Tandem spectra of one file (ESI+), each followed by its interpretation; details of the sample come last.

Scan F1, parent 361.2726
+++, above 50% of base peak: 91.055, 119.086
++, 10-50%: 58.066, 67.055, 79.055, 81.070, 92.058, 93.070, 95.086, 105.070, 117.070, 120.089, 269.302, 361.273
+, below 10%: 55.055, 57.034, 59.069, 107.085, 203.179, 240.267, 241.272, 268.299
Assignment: The ion is C23H37O3+. May be an in-source fragment. Retention 407 s. Energy setting: 40.
Annotated peaks: 55.055 C4H7+; 57.034 C3H5O+; 67.055 C5H7+; 79.055 C6H7+; 81.070 C6H9+; 91.055 C7H7+; 93.070 C7H9+; 95.086 C7H11+; 105.070 C8H9+; 107.085 C8H11+; 117.070 C9H9+; 119.086 C9H11+; 203.179 C15H23+; 361.273 C23H37O3+ precursor

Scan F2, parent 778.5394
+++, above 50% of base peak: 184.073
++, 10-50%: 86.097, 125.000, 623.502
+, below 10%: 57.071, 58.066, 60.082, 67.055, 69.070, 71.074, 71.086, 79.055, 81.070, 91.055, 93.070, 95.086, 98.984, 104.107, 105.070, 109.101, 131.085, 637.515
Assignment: C44H77NO8P+; most likely C44H76NO8P as [M+H]+. No structure assigned. Class: Glycerophospholipids. Retention 408 s. Energy setting: 40.
Annotated peaks: 58.066 C3H8N+; 60.082 C3H10N+; 67.055 C5H7+; 86.097 C5H12N+; 91.055 C7H7+; 125.000 C2H6O4P+; 184.073 C5H15NO4P+

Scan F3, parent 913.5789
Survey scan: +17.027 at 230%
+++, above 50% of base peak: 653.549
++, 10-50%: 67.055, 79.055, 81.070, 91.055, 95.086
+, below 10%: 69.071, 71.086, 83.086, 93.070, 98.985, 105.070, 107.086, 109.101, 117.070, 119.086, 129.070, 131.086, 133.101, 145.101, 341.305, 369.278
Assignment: Lipid PI 40:5 (C49H85O13P, [M+H]+); chains and positions are not fixed. Retention 409 s. Energy setting: 40.
Annotated peaks: 67.055 C5H7+; 69.071 C5H9+; 71.086 C5H11+; 79.055 C6H7+; 81.070 C6H9+; 91.055 C7H7+; 93.070 C7H9+; 95.086 C7H11+; 98.985 H4O4P+; 105.070 C8H9+; 107.086 C8H11+; 109.101 C8H13+; 117.070 C9H9+; 119.086 C9H11+; 131.086 C10H11+; 133.101 C10H13+; 145.101 C11H13+; 341.305 C21H41O3+; 369.278 C18H42O5P+

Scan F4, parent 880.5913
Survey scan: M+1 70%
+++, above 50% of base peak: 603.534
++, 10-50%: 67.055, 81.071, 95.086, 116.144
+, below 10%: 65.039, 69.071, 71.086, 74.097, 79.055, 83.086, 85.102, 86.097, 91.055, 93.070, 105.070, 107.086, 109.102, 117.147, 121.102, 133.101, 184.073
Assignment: The ion is C45H87NO13P+. Class: Glycerophospholipids. Retention 415 s. Energy setting: 40.
Annotated peaks: 67.055 C5H7+; 69.071 C5H9+; 71.086 C5H11+; 79.055 C6H7+; 81.071 C6H9+; 83.086 C6H11+; 85.102 C6H13+; 91.055 C7H7+; 95.086 C7H11+; 109.102 C8H13+; 184.073 C5H15NO4P+; 603.534 C39H71O4+

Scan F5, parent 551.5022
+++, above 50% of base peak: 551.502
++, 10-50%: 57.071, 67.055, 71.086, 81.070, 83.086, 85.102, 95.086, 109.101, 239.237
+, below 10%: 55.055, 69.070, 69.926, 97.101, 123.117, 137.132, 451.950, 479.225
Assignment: The ion is C35H67O4+. Class: Glycerolipids. Retention 415 s. Energy setting: 40.
Annotated peaks: 55.055 C4H7+; 57.071 C4H9+; 67.055 C5H7+; 69.070 C5H9+; 71.086 C5H11+; 81.070 C6H9+; 83.086 C6H11+; 85.102 C6H13+; 95.086 C7H11+; 97.101 C7H13+; 109.101 C8H13+; 123.117 C9H15+; 137.132 C10H17+; 239.237 C16H31O+; 551.502 C35H67O4+ precursor

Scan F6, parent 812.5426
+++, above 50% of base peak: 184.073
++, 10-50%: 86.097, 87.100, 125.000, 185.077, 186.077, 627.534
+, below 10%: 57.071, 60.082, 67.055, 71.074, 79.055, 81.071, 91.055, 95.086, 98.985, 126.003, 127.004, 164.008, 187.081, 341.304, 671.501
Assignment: The ion is C44H79NO10P+. Class: Glycerophospholipids. Retention 421 s. Energy setting: 40.
Annotated peaks: 57.071 C4H9+; 60.082 C3H10N+; 67.055 C5H7+; 79.055 C6H7+; 81.071 C6H9+; 86.097 C5H12N+; 91.055 C7H7+; 95.086 C7H11+; 98.985 H4O4P+; 125.000 C2H6O4P+; 184.073 C5H15NO4P+; 186.077 C8H12NO4+; 627.534 C41H71O4+; 671.501 C38H72O7P+

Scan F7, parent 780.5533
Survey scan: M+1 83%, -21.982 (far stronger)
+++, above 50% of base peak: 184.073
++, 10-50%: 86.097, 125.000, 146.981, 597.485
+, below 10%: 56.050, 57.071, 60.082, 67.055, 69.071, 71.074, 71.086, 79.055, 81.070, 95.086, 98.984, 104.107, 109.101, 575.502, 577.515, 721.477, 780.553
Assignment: The ion is C42H80NNaO8P+. Class: Glycerophospholipids. This ion alone may not settle the call. Retention 425 s. Energy setting: 40.
Annotated peaks: 60.082 C3H10N+; 67.055 C5H7+; 81.070 C6H9+; 86.097 C5H12N+; 95.086 C7H11+; 146.981 C2H5NaO4P+; 721.477 C39H71NaO8P+ (loss of C3H9N); 780.553 C42H80NNaO8P+ precursor

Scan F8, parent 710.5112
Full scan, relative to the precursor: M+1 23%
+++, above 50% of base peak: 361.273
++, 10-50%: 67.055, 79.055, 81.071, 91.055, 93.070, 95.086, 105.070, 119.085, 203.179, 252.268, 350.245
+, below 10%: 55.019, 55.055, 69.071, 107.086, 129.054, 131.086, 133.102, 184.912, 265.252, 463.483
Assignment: The ion is C40H73NO7P+. Class: Glycerophospholipids. Retention 434 s. Energy setting: 40.
Annotated peaks: 55.019 C3H3O+; 55.055 C4H7+; 67.055 C5H7+; 69.071 C5H9+; 79.055 C6H7+; 81.071 C6H9+; 91.055 C7H7+; 93.070 C7H9+; 95.086 C7H11+; 105.070 C8H9+; 107.086 C8H11+; 119.085 C9H11+; 129.054 C6H9O3+; 131.086 C10H11+; 133.102 C10H13+; 203.179 C15H23+; 350.245 C17H37NO4P+; 361.273 C23H37O3+

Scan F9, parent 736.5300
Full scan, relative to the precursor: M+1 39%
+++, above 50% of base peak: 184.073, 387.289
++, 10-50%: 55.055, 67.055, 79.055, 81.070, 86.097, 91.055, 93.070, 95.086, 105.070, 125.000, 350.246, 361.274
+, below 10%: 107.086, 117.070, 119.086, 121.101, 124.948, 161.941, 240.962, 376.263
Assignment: ether phosphatidylcholine; PC O-34:6; C42H74NO7P; [M+H]+. Retention 443 s. Energy setting: 40.
Annotated peaks: 55.055 C4H7+; 67.055 C5H7+; 79.055 C6H7+; 81.070 C6H9+; 86.097 C5H12N+; 91.055 C7H7+; 93.070 C7H9+; 95.086 C7H11+; 105.070 C8H9+; 107.086 C8H11+; 117.070 C9H9+; 119.086 C9H11+; 121.101 C9H13+; 125.000 C2H6O4P+; 184.073 C5H15NO4P+; 350.246 C17H37NO4P+; 361.274 C23H37O3+; 387.289 C25H39O3+

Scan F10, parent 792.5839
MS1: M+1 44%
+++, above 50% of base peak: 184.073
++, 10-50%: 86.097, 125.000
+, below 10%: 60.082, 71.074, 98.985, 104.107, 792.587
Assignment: Lipid PC O-38:6 (C46H82NO7P, [M+H]+); chains and positions are not fixed. Retention 453 s. Energy setting: 40.
Annotated peaks: 60.082 C3H10N+; 86.097 C5H12N+; 125.000 C2H6O4P+; 184.073 C5H15NO4P+; 792.587 C46H83NO7P+ precursor

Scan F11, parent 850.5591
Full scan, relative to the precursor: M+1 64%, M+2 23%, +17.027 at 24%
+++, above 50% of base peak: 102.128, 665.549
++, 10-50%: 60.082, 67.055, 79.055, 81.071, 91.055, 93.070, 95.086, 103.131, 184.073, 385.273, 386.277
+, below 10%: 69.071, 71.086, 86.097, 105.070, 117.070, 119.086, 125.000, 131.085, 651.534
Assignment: PS 41:6, C47H80NO10P, [M+H]+; phosphatidylserine by its class-specific fragments. Retention 462 s. Energy setting: 40.
Annotated peaks: 67.055 C5H7+; 69.071 C5H9+; 71.086 C5H11+; 79.055 C6H7+; 81.071 C6H9+; 91.055 C7H7+; 93.070 C7H9+; 95.086 C7H11+; 102.128 C6H16N+; 105.070 C8H9+; 117.070 C9H9+; 119.086 C9H11+; 131.085 C10H11+; 385.273 C18H42O6P+

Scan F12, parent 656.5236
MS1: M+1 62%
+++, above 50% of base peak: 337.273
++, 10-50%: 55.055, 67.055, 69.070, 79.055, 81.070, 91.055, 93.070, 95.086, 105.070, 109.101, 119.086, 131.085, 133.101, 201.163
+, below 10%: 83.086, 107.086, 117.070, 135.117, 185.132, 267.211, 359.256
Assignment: C41H70NO5+; most likely C41H66O5 as [M+NH4]+. No structure assigned. Class: Glycerolipids. Retention 463 s. Energy setting: 40.
Annotated peaks: 55.055 C4H7+; 67.055 C5H7+; 69.070 C5H9+; 79.055 C6H7+; 81.070 C6H9+; 83.086 C6H11+; 91.055 C7H7+; 93.070 C7H9+; 95.086 C7H11+; 105.070 C8H9+; 107.086 C8H11+; 109.101 C8H13+; 117.070 C9H9+; 119.086 C9H11+; 131.085 C10H11+; 133.101 C10H13+; 135.117 C10H15+; 185.132 C14H17+; 201.163 C15H21+; 267.211 C20H27+; 337.273 C21H37O3+

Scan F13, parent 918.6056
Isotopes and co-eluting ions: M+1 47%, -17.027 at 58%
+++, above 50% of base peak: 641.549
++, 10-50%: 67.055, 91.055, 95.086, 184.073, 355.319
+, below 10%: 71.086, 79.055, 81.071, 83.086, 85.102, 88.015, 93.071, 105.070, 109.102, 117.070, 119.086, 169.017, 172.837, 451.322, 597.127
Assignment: [M+NH4]+ of PI 39:4, C48H85O13P (rule-based lipid annotation). Retention 467 s. Energy setting: 40.
Annotated peaks: 67.055 C5H7+; 71.086 C5H11+; 79.055 C6H7+; 81.071 C6H9+; 85.102 C6H13+; 91.055 C7H7+; 93.071 C7H9+; 95.086 C7H11+; 105.070 C8H9+; 109.102 C8H13+; 117.070 C9H9+; 119.086 C9H11+; 641.549 C42H73O4+

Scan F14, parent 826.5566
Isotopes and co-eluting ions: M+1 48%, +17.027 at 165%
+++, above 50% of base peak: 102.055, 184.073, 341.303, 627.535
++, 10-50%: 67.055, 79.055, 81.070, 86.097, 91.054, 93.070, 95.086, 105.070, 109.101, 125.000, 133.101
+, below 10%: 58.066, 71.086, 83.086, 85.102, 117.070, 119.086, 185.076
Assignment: C45H81NO10P+; most likely C45H80NO10P as [M+H]+. No structure assigned. Class: Glycerophospholipids. Retention 470 s. Energy setting: 40.
Annotated peaks: 58.066 C3H8N+; 67.055 C5H7+; 71.086 C5H11+; 79.055 C6H7+; 81.070 C6H9+; 83.086 C6H11+; 85.102 C6H13+; 86.097 C5H12N+; 91.054 C7H7+; 93.070 C7H9+; 95.086 C7H11+; 102.055 C4H8NO2+; 105.070 C8H9+; 109.101 C8H13+; 117.070 C9H9+; 119.086 C9H11+; 125.000 C2H6O4P+; 133.101 C10H13+; 184.073 C5H15NO4P+; 627.535 C41H71O4+
Possible structures for C45H80NO10P [M+H]+ (probability): CCCCCC=CCC=CCC=CCC=CCCCC(=O)OC(COC(=O)CCCCCCCCCCCCCCCCC)COP(=O)(O)OCCNCC(=O)O, p=0.30; CCCCCC=CCC=CCC=CCC=CCCCC(=O)OCC(COP(=O)(O)OCCNCC(=O)O)OC(=O)CCCCCCCCCCCCCCCCC (in silico), p=0.03; other, p=0.67

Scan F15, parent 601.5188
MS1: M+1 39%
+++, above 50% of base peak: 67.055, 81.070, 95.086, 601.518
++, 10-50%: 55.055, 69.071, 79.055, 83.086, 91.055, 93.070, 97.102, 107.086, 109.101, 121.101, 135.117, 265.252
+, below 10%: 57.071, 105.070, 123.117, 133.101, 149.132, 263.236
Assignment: The ion is C39H69O4+. Class: Glycerolipids. Retention 477 s. Energy setting: 40.
Annotated peaks: 55.055 C4H7+; 57.071 C4H9+; 67.055 C5H7+; 69.071 C5H9+; 79.055 C6H7+; 81.070 C6H9+; 83.086 C6H11+; 91.055 C7H7+; 93.070 C7H9+; 95.086 C7H11+; 97.102 C7H13+; 105.070 C8H9+; 107.086 C8H11+; 109.101 C8H13+; 121.101 C9H13+; 123.117 C9H15+; 133.101 C10H13+; 135.117 C10H15+; 149.132 C11H17+; 263.236 C18H31O+; 601.518 C39H69O4+ precursor

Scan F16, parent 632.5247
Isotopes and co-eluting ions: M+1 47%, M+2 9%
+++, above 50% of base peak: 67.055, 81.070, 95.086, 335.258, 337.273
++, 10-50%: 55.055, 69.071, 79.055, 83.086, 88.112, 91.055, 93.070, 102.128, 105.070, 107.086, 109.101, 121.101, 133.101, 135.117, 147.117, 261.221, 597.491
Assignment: The ion is C39H70NO5+. Class: Glycerolipids. Retention 488 s. Energy setting: 40.
Annotated peaks: 55.055 C4H7+; 67.055 C5H7+; 69.071 C5H9+; 79.055 C6H7+; 81.070 C6H9+; 83.086 C6H11+; 91.055 C7H7+; 93.070 C7H9+; 95.086 C7H11+; 105.070 C8H9+; 107.086 C8H11+; 109.101 C8H13+; 121.101 C9H13+; 133.101 C10H13+; 135.117 C10H15+; 147.117 C11H15+; 261.221 C18H29O+; 335.258 C21H35O3+; 337.273 C21H37O3+; 597.491 C39H65O4+ (loss of H2O + NH3)

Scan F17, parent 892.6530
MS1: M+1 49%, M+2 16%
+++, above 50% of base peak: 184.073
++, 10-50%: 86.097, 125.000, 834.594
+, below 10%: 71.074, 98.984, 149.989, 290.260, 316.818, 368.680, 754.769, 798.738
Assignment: No confident match or formula. Retention 488 s. Energy setting: 40.

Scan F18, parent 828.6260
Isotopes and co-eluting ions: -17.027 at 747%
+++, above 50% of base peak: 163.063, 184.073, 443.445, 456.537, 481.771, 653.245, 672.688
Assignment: Unassigned. Retention 508 s. Energy setting: 40.

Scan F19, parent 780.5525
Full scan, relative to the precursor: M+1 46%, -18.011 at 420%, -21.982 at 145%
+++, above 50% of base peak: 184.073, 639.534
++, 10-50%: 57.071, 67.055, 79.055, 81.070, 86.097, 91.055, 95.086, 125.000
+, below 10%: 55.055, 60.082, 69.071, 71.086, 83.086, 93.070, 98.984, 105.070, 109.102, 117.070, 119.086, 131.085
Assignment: The ion is C44H79NO8P+. Class: Glycerophospholipids. Retention 513 s. Energy setting: 40.
Annotated peaks: 55.055 C4H7+; 57.071 C4H9+; 60.082 C3H10N+; 67.055 C5H7+; 69.071 C5H9+; 71.086 C5H11+; 79.055 C6H7+; 81.070 C6H9+; 83.086 C6H11+; 86.097 C5H12N+; 91.055 C7H7+; 93.070 C7H9+; 95.086 C7H11+; 98.984 H4O4P+; 105.070 C8H9+; 109.102 C8H13+; 117.070 C9H9+; 119.086 C9H11+; 125.000 C2H6O4P+; 131.085 C10H11+; 184.073 C5H15NO4P+

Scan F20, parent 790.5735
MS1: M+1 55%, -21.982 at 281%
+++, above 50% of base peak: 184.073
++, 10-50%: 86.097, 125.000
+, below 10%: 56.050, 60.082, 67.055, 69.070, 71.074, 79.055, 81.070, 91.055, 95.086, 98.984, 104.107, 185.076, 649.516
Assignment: The ion is C44H82NNaO7P+. Class: Glycerophospholipids. This ion alone may not settle the call. Retention 520 s. Energy setting: 40.
Annotated peaks: 60.082 C3H10N+; 86.097 C5H12N+

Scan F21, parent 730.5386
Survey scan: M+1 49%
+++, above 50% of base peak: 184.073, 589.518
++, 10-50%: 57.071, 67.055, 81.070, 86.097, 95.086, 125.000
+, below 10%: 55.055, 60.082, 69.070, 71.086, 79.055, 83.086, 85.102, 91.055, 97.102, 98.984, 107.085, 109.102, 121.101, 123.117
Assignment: The ion is C40H77NO8P+. Class: Glycerophospholipids. Retention 525 s. Energy setting: 40.
Annotated peaks: 55.055 C4H7+; 57.071 C4H9+; 60.082 C3H10N+; 67.055 C5H7+; 69.070 C5H9+; 71.086 C5H11+; 79.055 C6H7+; 81.070 C6H9+; 83.086 C6H11+; 86.097 C5H12N+; 91.055 C7H7+; 95.086 C7H11+; 97.102 C7H13+; 98.984 H4O4P+; 109.102 C8H13+; 123.117 C9H15+; 125.000 C2H6O4P+; 184.073 C5H15NO4P+; 589.518 C38H69O4+

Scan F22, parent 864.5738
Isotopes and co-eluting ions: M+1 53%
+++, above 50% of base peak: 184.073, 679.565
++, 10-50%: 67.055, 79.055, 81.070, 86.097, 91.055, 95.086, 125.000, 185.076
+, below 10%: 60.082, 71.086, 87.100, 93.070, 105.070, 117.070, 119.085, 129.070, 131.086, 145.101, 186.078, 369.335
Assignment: [M+H]+ of PS 42:6, C48H82NO10P (rule-based lipid annotation). Retention 526 s. Energy setting: 40.
Annotated peaks: 67.055 C5H7+; 71.086 C5H11+; 79.055 C6H7+; 81.070 C6H9+; 91.055 C7H7+; 93.070 C7H9+; 95.086 C7H11+; 105.070 C8H9+; 117.070 C9H9+; 119.085 C9H11+; 131.086 C10H11+; 369.335 C23H45O3+

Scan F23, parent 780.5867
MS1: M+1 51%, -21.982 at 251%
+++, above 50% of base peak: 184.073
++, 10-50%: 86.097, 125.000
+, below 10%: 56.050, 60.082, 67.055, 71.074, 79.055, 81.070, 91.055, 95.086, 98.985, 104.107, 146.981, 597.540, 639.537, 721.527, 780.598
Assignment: C45H83NO7P+; most likely C45H82NO7P as [M+H]+. No structure assigned. Class: Glycerophospholipids. Retention 530 s. Energy setting: 40.
Annotated peaks: 60.082 C3H10N+; 86.097 C5H12N+; 98.985 H4O4P+; 125.000 C2H6O4P+; 184.073 C5H15NO4P+; 780.598 C45H83NO7P+ precursor

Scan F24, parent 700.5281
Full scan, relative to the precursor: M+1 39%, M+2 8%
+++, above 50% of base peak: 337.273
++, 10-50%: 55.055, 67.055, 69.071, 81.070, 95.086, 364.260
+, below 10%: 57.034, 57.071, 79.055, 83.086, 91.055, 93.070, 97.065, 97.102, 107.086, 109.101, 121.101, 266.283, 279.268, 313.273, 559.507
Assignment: The ion is C39H75NO7P+. Retention 536 s. Energy setting: 40.
Annotated peaks: 55.055 C4H7+; 57.034 C3H5O+; 67.055 C5H7+; 69.071 C5H9+; 79.055 C6H7+; 81.070 C6H9+; 83.086 C6H11+; 91.055 C7H7+; 93.070 C7H9+; 95.086 C7H11+; 107.086 C8H11+; 109.101 C8H13+; 279.268 C19H35O+; 337.273 C21H37O3+; 364.260 C18H39NO4P+; 559.507 C37H67O3+

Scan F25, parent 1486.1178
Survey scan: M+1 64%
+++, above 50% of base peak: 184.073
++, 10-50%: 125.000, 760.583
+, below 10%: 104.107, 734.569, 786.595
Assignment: Unassigned. Retention 536 s. Energy setting: 40.

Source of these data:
Organism: Mus musculus
MS platform: Thermo Q Exactive Plus Orbitrap
Time: 2 weeks post-surgery
Genotype: Fgf21 floxed control (wild type)
Method: positive ion mode, reversed phase C18
Material: heart
Treatment: sham surgery (control)
Study: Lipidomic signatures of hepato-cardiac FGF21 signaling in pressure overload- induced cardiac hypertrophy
